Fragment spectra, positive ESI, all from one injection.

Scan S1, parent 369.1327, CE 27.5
67.0549 9 C5H7+
79.0548 7 C6H7+
81.0704 9 C6H9+
83.0133 9 C4H3O2+
109.0649 7 C7H9O+
109.1014 6 C8H13+
191.0336 11 C10H7O4+
233.0804 100 C13H13O4+
251.0909 7 C13H15O5+
369.1328 46 precursor
Which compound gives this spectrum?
C21H21O6+; most likely C21H20O6 as [M+H]+. No structure assigned.
Possible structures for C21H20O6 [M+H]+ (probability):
  Cc1c(O)c2c(c3c1OC(C)(C)C=C3)OC(c1ccc(O)c(O)c1)CC2=O, p=0.09
  COc1cc2c(c(O)c1C(=O)C=Cc1ccc(O)c(O)c1)C=CC(C)(C)O2, p=0.05
  something else, p=0.86

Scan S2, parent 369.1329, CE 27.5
137.0233 5 C7H5O3+
179.0337 21 C9H7O4+
197.0443 7 C9H9O5+
313.0702 100 C17H13O6+
314.0733 5
369.1331 8 precursor
What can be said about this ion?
C21H21O6+; most likely C21H20O6 as [M+H]+. No structure assigned. Likely class: Isoflavonoids.
Possible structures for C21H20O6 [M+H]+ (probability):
  7-O-Methylluteone, COc1cc2occ(-c3ccc(O)cc3O)c(=O)c2c(O)c1CC=C(C)C, p=0.41
  something else, p=0.59

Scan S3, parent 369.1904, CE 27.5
69.0342 25 C4H5O+
85.0290 27 C4H5O2+
91.0546 11 C7H7+
97.0288 12 C5H5O2+
109.0650 25 C7H9O+
131.0855 17 C10H11+
147.0803 17 C10H11O+
151.0753 100 C9H11O2+
189.1272 38 C13H17O+
207.1378 35 C13H19O2+
What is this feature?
Ion formula C19H29O7+; adduct and structure open.

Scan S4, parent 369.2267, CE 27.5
81.0704 30 C6H9+
109.0651 11 C7H9O+
111.0443 17 C6H7O2+
137.0596 100 C8H9O2+
203.1791 7 C15H23+
231.1741 10 C16H23O+
249.1848 13 C16H25O2+
277.1795 64 C17H25O3+
295.1902 11 C17H27O4+
351.2162 9 C20H31O5+
What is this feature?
Ion formula C20H33O6+; adduct and structure open.

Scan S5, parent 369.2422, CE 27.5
81.0705 64 C6H9+
95.0860 86 C7H11+
105.0702 72 C8H9+
107.0861 71 C8H11+
119.0860 100 C9H11+
131.0856 58 C10H11+
133.1015 77 C10H13+
137.0596 73 C8H9O2+
145.1014 58 C11H13+
369.2412 83 precursor
What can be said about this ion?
Ion formula C24H33O3+; adduct and structure open.

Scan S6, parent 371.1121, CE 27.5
137.0233 10 C7H5O3+
141.0182 5 C6H5O4+
147.0440 6
165.0183 6 C8H5O4+
183.0288 4 C8H7O5+
299.0546 14
315.0494 100 C16H11O7+
353.1015 13
371.1122 40 precursor
Annotation?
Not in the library, but it fragments like Wighteone (CC(C)=CCc1c(O)cc2occ(-c3ccc(O)cc3)c(=O)c2c1O) offset by +31.9898 = +O2. (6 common, 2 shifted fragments) Likely C20H18O7, observed as [M+H]+. The scaffold is a hypothesis.

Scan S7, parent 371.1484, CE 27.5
83.0133 5
119.0494 6 C8H7O+
137.0233 5 C7H5O3+
141.0181 5 C6H5O4+
147.0439 19 C9H7O2+
151.0390 7 C8H7O3+
179.0337 100 C9H7O4+
181.0493 5
197.0443 54 C9H9O5+
315.0858 84 C17H15O6+
What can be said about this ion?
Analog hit: isoxanthohumol | COc1cc(O)c(CC=C(C)C)c2c1C(=O)CC(c1ccc(O)cc1)O2 | [M+H]+ | delta +15.9949 | +O. (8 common, 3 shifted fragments) That gives C21H22O6 ([M+H]+). Most simply an extra oxygen (hydroxylated or oxidized form), position undetermined. The formula is firmer than the structure.

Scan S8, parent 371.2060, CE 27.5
70.0660 7
79.0549 7 C6H7+
93.0704 6 C7H9+
105.0702 13 C8H9+
107.0495 6 C7H7O+
121.0649 6 C8H9O+
121.1013 18 C9H13+
149.0960 100 C10H13O+
191.1429 48 C13H19O+
209.1533 9 C13H21O2+
Annotation?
Ion formula C19H31O7+; adduct and structure open.

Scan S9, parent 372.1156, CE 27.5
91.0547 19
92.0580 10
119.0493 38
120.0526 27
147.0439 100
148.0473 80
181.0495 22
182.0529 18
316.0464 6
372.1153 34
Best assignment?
Unassigned.

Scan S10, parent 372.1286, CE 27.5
106.0654 100 C7H8N+
Which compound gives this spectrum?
Ion formula C16H22NO9+; adduct and structure open.

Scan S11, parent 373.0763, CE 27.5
65.0393 6 C5H5+
85.0290 5 C4H5O2+
171.0652 5 C8H11O4+
181.0493 100 C9H9O4+
What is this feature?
Best ion formula, uncertain: C15H17O11+.

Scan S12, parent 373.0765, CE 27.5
65.0393 6 C5H5+
85.0290 5 C4H5O2+
123.0442 5 C7H7O2+
151.0390 8 C8H7O3+
165.0182 4
171.0650 5 C8H11O4+
181.0494 100 C9H9O4+
183.0286 4
221.1172 4
317.0654 6
Annotation?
Best ion formula, uncertain: C15H17O11+.

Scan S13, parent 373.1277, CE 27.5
123.0441 20 C7H7O2+
139.0388 43 C7H7O3+
141.0180 12 C6H5O4+
165.0182 71 C8H5O4+
179.0340 13 C9H7O4+
183.0286 82 C8H7O5+
195.0289 10 C9H7O5+
271.0594 11 C15H11O5+
299.0546 19 C16H11O6+
317.0651 100 C16H13O7+
What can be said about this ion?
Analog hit: 3,5,7-trihydroxy-2-(4-hydroxyphenyl)-8-(3-methylbut-2-enyl)-2,3-dihydrochromen-4-one | CC(C)=CCc1c(O)cc(O)c2c1OC(c1ccc(O)cc1)C(O)C2=O | [M+H]+ | delta +15.9949 | +O. (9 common, 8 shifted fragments) So [M+H]+ of C20H20O7. Likely change: an extra oxygen (hydroxylated or oxidized form). The scaffold is a hypothesis.

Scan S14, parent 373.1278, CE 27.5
131.0492 35 C9H7O+
132.0570 41 C9H8O+•
165.0182 23 C8H5O4+
179.0701 40 C10H11O3+
181.0494 57 C9H9O4+
192.0778 23 C11H12O3+•
207.0651 49 C11H11O4+
341.1016 100 C19H17O6+
355.1078 35
373.1278 47 precursor
Which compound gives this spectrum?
Best ion formula, uncertain: C20H21O7+.

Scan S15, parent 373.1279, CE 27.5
123.0441 62 C7H7O2+
139.0388 50 C7H7O3+
141.0180 21 C6H5O4+
165.0182 67 C8H5O4+
179.0336 13 C9H7O4+
183.0287 100 C8H7O5+
221.0805 22 C12H13O4+
271.0601 18 C15H11O5+
299.0546 27 C16H11O6+
317.0652 97 C16H13O7+
What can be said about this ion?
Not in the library, but it fragments like 3,5,7-trihydroxy-2-(4-hydroxyphenyl)-8-(3-methylbut-2-enyl)-2,3-dihydrochromen-4-one (CC(C)=CCc1c(O)cc(O)c2c1OC(c1ccc(O)cc1)C(O)C2=O) offset by +15.9949 = +O. (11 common, 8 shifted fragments) Formula C20H20O7, [M+H]+. The scaffold is a hypothesis.

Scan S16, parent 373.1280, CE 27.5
137.0231 3
141.0180 3
165.0182 20 C8H5O4+
183.0287 11 C8H7O5+
283.0600 5 C16H11O5+
299.0547 100 C16H11O6+
300.0578 4
355.1169 20 C20H19O6+
Annotation?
Ion formula C20H21O7+; adduct and structure open.

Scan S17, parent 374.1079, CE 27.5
73.0291 6 C3H5O2+
85.0290 11 C4H5O2+
86.0969 9 C5H12N+
95.0132 6 C5H3O2+
106.0290 19 C6H4NO+
124.0394 100 C6H6NO2+
141.0182 12 C6H5O4+
180.0653 15 C9H10NO3+
198.0760 88 C9H12NO4+
374.1089 6 precursor
Annotation?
Ion formula C15H20NO10+; adduct and structure open. Likely class: Organooxygen compounds.

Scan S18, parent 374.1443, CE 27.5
69.0342 14 C4H5O+
85.0290 43 C4H5O2+
86.0970 15
87.0081 19 C3H3O3+
91.0547 100 C7H7+
97.0288 15 C5H5O2+
105.0185 29 C3H5O4+
109.0286 13 C6H5O2+
127.0391 33 C6H7O3+
145.0497 16 C6H9O4+
Identity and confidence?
Ion formula C16H24NO9+; adduct and structure open. Likely class: Organooxygen compounds.

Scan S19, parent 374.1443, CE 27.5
69.0342 16 C4H5O+
84.0449 24
86.0970 100
91.0547 68 C7H7+
97.0289 23 C5H5O2+
127.0391 25 C6H7O3+
132.1019 29
145.0494 17 C6H9O4+
197.1284 16
215.1391 23
What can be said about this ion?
Ion formula C16H24NO9+; adduct and structure open. Likely class: Organooxygen compounds.

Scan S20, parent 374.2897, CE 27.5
67.0550 100 C5H7+
71.0500 88 C4H7O+
79.0550 74 C6H7+
81.0705 67 C6H9+
91.0548 58 C7H7+
93.0704 67 C7H9+
107.0859 72 C8H11+
109.1015 59 C8H13+
173.1176 84 C9H17O3+
187.1330 60 C10H19O3+
Best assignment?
Ion formula C20H40NO5+; adduct and structure open.

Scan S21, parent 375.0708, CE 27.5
153.0182 13 C7H5O4+
241.0493 12 C14H9O4+
257.0444 8 C14H9O5+
268.0365 15 C15H8O5+•
269.0441 15 C15H9O5+
297.0389 9 C16H9O6+
298.0470 8
314.0417 45 C16H10O7+•
329.0651 100 C17H13O7+
375.0703 82 precursor
Best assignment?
C18H15O9+; most likely C18H14O9 as [M+H]+. No structure assigned.

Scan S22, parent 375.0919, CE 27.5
72.0815 4
81.0342 4
85.0290 4
86.0971 8
109.0286 3
127.0391 100 C6H7O3+
Best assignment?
C15H19O11+; most likely C15H18O11 as [M+H]+. No structure assigned.
Possible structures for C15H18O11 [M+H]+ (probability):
  Cc1occc(=O)c1OC1OC(COC(=O)CC(=O)O)C(O)C(O)C1O (in silico), p=0.20
  something else, p=0.80

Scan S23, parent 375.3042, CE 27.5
69.0706 35 C5H9+
81.0704 8 C6H9+
83.0860 9 C6H11+
157.1011 10 C12H13+
209.1326 9 C16H17+
235.1478 9 C18H19+
249.1636 23 C19H21+
250.1716 9 C19H22+•
251.1789 10 C19H23+
375.3048 100 precursor
What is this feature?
Ion formula C28H39+; adduct and structure open.

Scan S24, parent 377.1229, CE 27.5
161.0596 24 C10H9O2+
175.0754 15 C11H11O2+
187.0752 39 C12H11O2+
195.0803 14 C14H11O+
201.0908 66 C13H13O2+
217.0491 14 C12H9O4+
227.1065 36 C15H15O2+
232.0728 27 C13H12O4+•
255.1010 32 C16H15O3+
273.1118 100 C16H17O4+
Identity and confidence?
C19H21O8+; most likely C19H20O8 as [M+H]+. No structure assigned.

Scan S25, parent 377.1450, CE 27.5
57.0343 9 C3H5O+
69.0342 16 C4H5O+
71.0499 4 C4H7O+
99.0444 6 C5H7O2+
172.0868 36 C10H10N3+
198.0658 7 C11H8N3O+
200.0819 6 C11H10N3O+
216.0766 19 C11H10N3O2+
243.0875 78 C12H11N4O2+ from *n1c2nc(=O)[nH]c(=O)c-2nc2cc(C)c(C)cc21
377.1451 100 precursor
Annotation?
C17H20N4O6, seen as [M+H]+. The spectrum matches Riboflavin, Cc1cc2nc3c(=O)[nH]c(=O)nc-3n(CC(O)C(O)C(O)CO)c2cc1C (MSI level 2). Compound class: Pteridines and derivatives.

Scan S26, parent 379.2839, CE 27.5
91.0547 14 C7H7+
93.0704 18 C7H9+
105.0702 22 C8H9+
107.0858 32 C8H11+
121.0648 8 C8H9O+
133.1011 49 C10H13+
135.1167 11 C10H15+
161.0960 22 C11H13O+
179.1065 100 C11H15O2+
197.1171 6 C11H17O3+
What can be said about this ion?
Best ion formula, uncertain: C23H39O4+.

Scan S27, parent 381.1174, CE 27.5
89.0391 4 C7H5+
117.0337 16 C8H5O+
145.0283 44 C9H5O2+
149.0596 8 C9H9O2+
177.0545 100 C10H9O3+
358.9841 7
376.9937 6
Annotation?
Ion formula C18H21O9+; adduct and structure open. Likely class: Cinnamic acids and derivatives.

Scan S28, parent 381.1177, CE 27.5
69.0342 8 C4H5O+
81.0341 11 C5H5O+
89.0390 8 C7H5+
97.0288 12 C5H5O2+
99.0444 16 C5H7O2+
109.0287 20 C6H5O2+
117.0337 23 C8H5O+
127.0390 25 C6H7O3+
145.0282 52 C9H5O2+
177.0545 100 C10H9O3+
Which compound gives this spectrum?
Ion formula C18H21O9+; adduct and structure open. Likely class: Cinnamic acids and derivatives.

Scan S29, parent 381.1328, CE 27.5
263.0701 10 C17H11O3+
291.0652 9 C18H11O4+
305.0802 8 C19H13O4+
306.0881 13 C19H14O4+•
321.1115 8 C20H17O4+
335.0908 10 C20H15O5+
349.1070 11 C21H17O5+
351.0860 18 C20H15O6+
366.1092 13 C21H18O6+•
381.1331 100 precursor
Best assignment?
Ion formula C22H21O6+; adduct and structure open.

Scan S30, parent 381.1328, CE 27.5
260.0830 7 C18H12O2+•
263.0699 9 C17H11O3+
291.0653 9 C18H11O4+
306.0879 12 C19H14O4+•
321.1108 8
335.0908 8 C20H15O5+
349.1063 8 C21H17O5+
351.0858 17 C20H15O6+
366.1091 13 C21H18O6+•
381.1328 100 precursor
Best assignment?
Ion formula C22H21O6+; adduct and structure open.

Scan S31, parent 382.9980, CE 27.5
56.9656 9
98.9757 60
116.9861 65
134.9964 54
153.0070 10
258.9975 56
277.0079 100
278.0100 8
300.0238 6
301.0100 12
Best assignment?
No annotation.

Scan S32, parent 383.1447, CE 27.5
85.0290 31 C4H5O2+
130.0652 57 C9H8N+
157.0761 52 C10H9N2+
158.0600 47 C10H8NO+
175.0865 56 C10H11N2O+
203.0814 100 C11H11N2O2+
217.0970 32 C12H13N2O2+
221.0918 44 C11H13N2O3+
263.1025 39 C13H15N2O4+
365.1342 30 C17H21N2O7+
Annotation?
C17H23N2O8+; most likely C17H22N2O8 as [M+H]+. No structure assigned.

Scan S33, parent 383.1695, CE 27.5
69.0342 55 C4H5O+
81.0705 51 C6H9+
85.0289 44 C4H5O2+
93.0703 100 C7H9+
105.0702 73 C8H9+
107.0858 82 C8H11+
121.1012 39 C9H13+
135.1168 50 C10H15+
243.1377 40 C16H19O2+
261.1483 55 C16H21O3+
Which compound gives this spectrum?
Ion formula C19H27O8+; adduct and structure open.

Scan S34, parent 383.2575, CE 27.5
93.0704 100 C7H9+
95.0860 44 C7H11+
105.0702 87 C8H9+
107.0857 44 C8H11+
119.0857 58 C9H11+
121.1014 44 C9H13+
151.0753 49 C9H11O2+
165.0910 51 C10H13O2+
221.1535 96 C14H21O2+
383.2568 78 precursor
Which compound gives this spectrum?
C25H35O3+; most likely C25H34O3 as [M+H]+. No structure assigned. Likely class: Prenol lipids.
Possible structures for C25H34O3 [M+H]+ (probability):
  5,6-epoxy-3-hydroxy-5,6-dihydro-12'-apo-beta-caroten-12'-al, CC(C=O)=CC=CC=C(C)C=CC=C(C)C=CC12OC1(C)CC(O)CC2(C)C, p=0.25
  CC(C=O)=CC=CC=C(C)C=CC=C(C)C=C=C1C(C)(C)CC(O)CC1(C)O, p=0.04
  CC(C=CC=C(C)C=CC1=C(C)C(=O)C(O)CC1(C)C)=CC=CC=C(C)CO (in silico), p=0.03
  something else, p=0.68

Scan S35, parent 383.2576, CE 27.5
67.0549 49 C5H7+
91.0547 46 C7H7+
93.0704 94 C7H9+
95.0860 44 C7H11+
105.0702 73 C8H9+
119.0856 58 C9H11+
121.1012 41 C9H13+
165.0909 43 C10H13O2+
221.1533 100 C14H21O2+
383.2577 61 precursor
Identity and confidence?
C25H35O3+; most likely C25H34O3 as [M+H]+. No structure assigned. Likely class: Prenol lipids.
Possible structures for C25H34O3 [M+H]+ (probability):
  5,6-epoxy-3-hydroxy-5,6-dihydro-12'-apo-beta-caroten-12'-al, CC(C=O)=CC=CC=C(C)C=CC=C(C)C=CC12OC1(C)CC(O)CC2(C)C, p=0.25
  CC(C=O)=CC=CC=C(C)C=CC=C(C)C=C=C1C(C)(C)CC(O)CC1(C)O, p=0.04
  CC(C=CC=C(C)C=CC1=C(C)C(=O)C(O)CC1(C)C)=CC=CC=C(C)CO (in silico), p=0.03
  something else, p=0.68

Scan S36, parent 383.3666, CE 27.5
67.0550 19 C5H7+
81.0705 39 C6H9+
95.0859 40 C7H11+
105.0701 19 C8H9+
109.1014 32 C8H13+
119.0858 20 C9H11+
135.1166 31 C10H15+
147.1167 45 C11H15+
161.1324 40 C12H17+
383.3672 100 precursor
Annotation?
Ion formula C28H47+; adduct and structure open. Likely class: Steroids and steroid derivatives.
Possible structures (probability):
  Campesterol, CC(C)C(C)CCC(C)C1CCC2C3CC=C4CC(O)CCC4(C)C3CCC12C as [M+H-H2O]+, p=0.26
  6alpha-hydroxycampestanol, CC(C)C(C)CCC(C)C1CCC2C3CC(O)C4CC(O)CCC4(C)C3CCC12C as [M+H-2H2O]+, p=0.04
  something else, p=0.70

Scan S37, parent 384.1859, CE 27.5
69.0342 34 C4H5O+
81.0341 21 C5H5O+
85.0290 100 C4H5O2+
87.0082 50 C3H3O3+
97.0288 37 C5H5O2+
105.0186 73 C3H5O4+
109.0287 29 C6H5O2+
127.0390 68 C6H7O3+
145.0495 33 C6H9O4+
231.0498 23
Best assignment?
C15H30NO10+; most likely C15H26O10 as [M+NH4]+. No structure assigned. Likely class: Organooxygen compounds.
Possible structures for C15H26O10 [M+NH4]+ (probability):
  CCCCOCCOC1OC(COC(=O)CC(=O)O)C(O)C(O)C1O (in silico), p=0.19
  something else, p=0.81

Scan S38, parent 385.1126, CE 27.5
105.0702 51 C8H9+
107.0495 13 C7H7O+
115.0545 11 C9H7+
123.0443 7 C7H7O2+
133.0648 53 C9H9O+
161.0596 100 C10H9O2+
167.0702 25 C9H11O3+
193.0858 62 C11H13O3+
251.0914 25 C13H15O5+
261.0756 13 C14H13O5+
What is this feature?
C17H21O10+; most likely C17H20O10 as [M+H]+. No structure assigned.

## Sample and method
Organism listed for the study: Cyperus rotundus
Instrument: Q Exactive
Study: Reference metabolome of Cyperus rotundus, several tissues, redundant spectra removed
